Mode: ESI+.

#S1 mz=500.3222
59.050(167) C3H7O+
67.055(130) C5H7+
69.070(245) C5H9+
81.070(747) C6H9+
83.086(128) C6H11+
85.028(152) C4H5O2+
93.070(539) C7H9+
95.086(829) C7H11+
105.070(334) C8H9+
107.086(811) C8H11+
109.101(999) C8H13+
119.086(720) C9H11+
121.101(793) C9H13+
123.117(408) C9H15+
131.086(140) C10H11+
133.102(236) C10H13+
135.117(473) C10H15+
141.019(180) C6H5O4+
145.101(297) C11H13+
147.117(429) C11H15+
149.133(675) C11H17+
159.117(422) C12H15+
161.133(639) C12H17+
163.148(538) C12H19+
173.133(204) C13H17+
175.148(309) C13H19+
177.164(138) C13H21+
187.148(183) C14H19+
189.164(279) C14H21+
201.164(334) C15H21+
203.180(142) C15H23+
215.180(387) C16H23+
229.195(132) C17H25+
231.211(149) C17H27+
271.242(774) C20H31+
272.246(146)
Result: Ion C26H46NO8+, likely [M+NH4]+ of C26H42O8; structure open. Estimated probability 0.96. It comes off at 4.5 min.

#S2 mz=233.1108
61.972(39)
96.922(87)
151.033(652) C7H7N2S+ loss of C6H10
176.144(54)
179.849(49)
193.888(54)
233.111(999) C13H17N2S+ (precursor)
Result: Ion C13H17N2S+, likely [M+H]+ of C13H16N2S; structure open. Estimated probability 0.95. It comes off at 8.3 min.

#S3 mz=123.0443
50.013(65)
56.965(286)
57.034(136) C3H5O+ loss of C4H2O
61.029(140)
69.034(679) C4H5O+ loss of C3H2O
69.099(66)
70.013(199)
79.018(999) C5H3O+ loss of C2H4O
80.035(70)
80.050(238)
81.014(77)
81.070(93)
87.044(378)
88.023(393)
95.049(903) C6H7O+ loss of CO
95.060(113)
96.044(554)
97.007(91)
100.024(298)
118.035(74)
123.044(536) C7H7O2+ (precursor)
Result: The ion is C7H7O2+. May be an in-source fragment. Estimated probability 0.96. It comes off at 0.4 min.

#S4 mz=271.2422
67.055(37) C5H7+
69.070(64) C5H9+
72.045(52)
81.070(171) C6H9+
83.086(30) C6H11+
90.977(122)
93.070(71) C7H9+
95.086(268) C7H11+
105.070(73) C8H9+
107.086(188) C8H11+
109.101(206) C8H13+
110.105(28)
119.086(127) C9H11+
121.101(241) C9H13+
123.117(110) C9H15+
131.086(26) C10H11+
133.101(80) C10H13+
135.117(107) C10H15+
145.101(58) C11H13+
147.117(143) C11H15+
149.133(178) C11H17+
150.136(23)
159.117(90) C12H15+
161.133(201) C12H17+
162.136(31)
163.148(184) C12H19+
173.133(47) C13H17+ loss of C7H14
175.148(132) C13H19+ loss of C7H12
177.164(55) C13H21+ loss of C7H10
187.149(65) C14H19+ loss of C6H12
189.164(55) C14H21+ loss of C6H10
201.164(127) C15H21+ loss of C5H10
215.179(158) C16H23+ loss of C4H8
216.183(36)
254.248(49)
271.242(999) C20H31+ (precursor)
Result: The ion is C20H31+. Estimated probability 1.00. Possibly an in-source product of S1. It comes off at 4.5 min.

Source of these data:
Sample origin: Homo sapiens
Instrument: Q Exactive
Study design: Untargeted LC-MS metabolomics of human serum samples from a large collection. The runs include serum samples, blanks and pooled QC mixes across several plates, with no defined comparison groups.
Material: serum
Project: U19 T1000 Serum Untargeted Metabolomics
